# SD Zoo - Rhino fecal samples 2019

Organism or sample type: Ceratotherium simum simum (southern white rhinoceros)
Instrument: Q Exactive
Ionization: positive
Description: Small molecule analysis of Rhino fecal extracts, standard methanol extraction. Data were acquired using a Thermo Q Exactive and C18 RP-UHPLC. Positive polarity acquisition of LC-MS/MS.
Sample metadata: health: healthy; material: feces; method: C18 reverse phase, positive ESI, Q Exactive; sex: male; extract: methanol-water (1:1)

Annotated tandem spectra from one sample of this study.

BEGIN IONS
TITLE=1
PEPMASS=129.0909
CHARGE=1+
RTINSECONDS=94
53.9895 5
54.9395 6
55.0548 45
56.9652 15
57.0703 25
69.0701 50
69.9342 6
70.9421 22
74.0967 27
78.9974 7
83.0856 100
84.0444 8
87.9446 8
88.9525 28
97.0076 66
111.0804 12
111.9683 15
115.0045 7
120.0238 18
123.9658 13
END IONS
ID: C7H13O2+; most likely C7H12O2 as [M+H]+. No structure assigned.
Peak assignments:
55.0548 C4H7+ loss of C3H6O2
57.0703 C4H9+ loss of C3H4O2
69.0701 C5H9+ loss of C2H4O2
83.0856 C6H11+ loss of CH2O2
111.0804 C7H11O+ loss of H2O

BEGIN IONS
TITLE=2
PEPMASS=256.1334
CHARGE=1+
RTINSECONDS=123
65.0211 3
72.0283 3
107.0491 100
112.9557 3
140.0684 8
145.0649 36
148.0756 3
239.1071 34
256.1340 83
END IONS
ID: Ion formula C16H18NO2+; adduct and structure open.
Peak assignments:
107.0491 C7H7O+
145.0649 C10H9O+
239.1071 C16H15O2+ loss of NH3
256.1340 precursor

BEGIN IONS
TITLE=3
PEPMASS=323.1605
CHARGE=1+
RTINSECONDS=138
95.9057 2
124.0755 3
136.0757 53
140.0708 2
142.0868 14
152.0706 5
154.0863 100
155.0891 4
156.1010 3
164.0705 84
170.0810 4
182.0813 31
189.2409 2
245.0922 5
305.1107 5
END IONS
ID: Ion formula C16H23N2O5+; adduct and structure open.
Peak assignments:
136.0757 C8H10NO+
142.0868 C7H12NO2+
152.0706 C8H10NO2+
154.0863 C8H12NO2+
164.0705 C9H10NO2+
182.0813 C9H12NO3+
245.0922 C13H13N2O3+ loss of C3H10O2

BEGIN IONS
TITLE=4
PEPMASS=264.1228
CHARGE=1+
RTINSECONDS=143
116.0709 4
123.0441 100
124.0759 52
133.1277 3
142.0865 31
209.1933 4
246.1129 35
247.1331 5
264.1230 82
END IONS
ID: C14H18NO4+; most likely C14H17NO4 as [M+H]+. No structure assigned.
Peak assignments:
116.0709 C5H10NO2+
123.0441 C7H7O2+
124.0759 C7H10NO+
142.0865 C7H12NO2+
246.1129 C14H16NO3+ loss of H2O
264.1230 precursor

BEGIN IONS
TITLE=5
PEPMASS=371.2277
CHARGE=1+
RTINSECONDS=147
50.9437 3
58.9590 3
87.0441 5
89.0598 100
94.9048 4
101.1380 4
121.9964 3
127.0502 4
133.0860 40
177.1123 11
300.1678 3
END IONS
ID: Best structure, with high confidence: Octaethylene glycol, OCCOCCOCCOCCOCCOCCOCCOCCO (C16H34O9, [M+H]+).
Peak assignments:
87.0441 C4H7O2+
89.0598 C4H9O2+ (*CCOCCO)
133.0860 C6H13O3+ (*CCOCCOCCO)
177.1123 C8H17O4+ (*CCOCCOCCOCCO)
Chance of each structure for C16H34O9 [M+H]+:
Octaethylene glycol, OCCOCCOCCOCCOCCOCCOCCOCCO, p=0.90
other, p=0.10

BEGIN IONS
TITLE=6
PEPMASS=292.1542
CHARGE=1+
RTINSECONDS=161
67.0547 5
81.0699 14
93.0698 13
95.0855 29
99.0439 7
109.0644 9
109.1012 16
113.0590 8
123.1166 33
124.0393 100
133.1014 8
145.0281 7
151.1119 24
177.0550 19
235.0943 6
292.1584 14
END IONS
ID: Ion formula C16H22NO4+; adduct and structure open.
Peak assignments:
67.0547 C5H7+
81.0699 C6H9+
93.0698 C7H9+
95.0855 C7H11+
99.0439 C5H7O2+
109.0644 C7H9O+
109.1012 C8H13+
113.0590 C6H9O2+
123.1166 C9H15+
124.0393 C6H6NO2+
133.1014 C10H13+
145.0281 C9H5O2+
151.1119 C10H15O+
177.0550 C10H9O3+

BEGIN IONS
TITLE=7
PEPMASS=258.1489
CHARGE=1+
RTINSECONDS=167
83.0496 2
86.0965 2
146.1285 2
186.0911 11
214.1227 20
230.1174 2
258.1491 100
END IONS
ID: C16H20NO2+; most likely C16H19NO2 as [M+H]+. No structure assigned.
Peak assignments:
83.0496 C5H7O+
86.0965 C5H12N+
186.0911 C12H12NO+ loss of C4H8O
214.1227 C14H16NO+ loss of C2H4O
230.1174 C14H16NO2+ loss of C2H4
258.1491 precursor

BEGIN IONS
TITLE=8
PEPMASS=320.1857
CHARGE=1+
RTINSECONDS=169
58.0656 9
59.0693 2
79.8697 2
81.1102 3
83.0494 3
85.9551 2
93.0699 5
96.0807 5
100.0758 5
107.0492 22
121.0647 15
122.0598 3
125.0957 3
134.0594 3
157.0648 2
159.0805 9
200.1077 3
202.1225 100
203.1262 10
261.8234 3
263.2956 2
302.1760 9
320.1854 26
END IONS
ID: C18H26NO4+; most likely C18H25NO4 as [M+H]+. No structure assigned.
Peak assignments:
58.0656 C3H8N+
93.0699 C7H9+
96.0807 C6H10N+
100.0758 C5H10NO+
107.0492 C7H7O+
121.0647 C8H9O+
159.0805 C11H11O+
202.1225 C13H16NO+
302.1760 C18H24NO3+ loss of H2O
320.1854 precursor
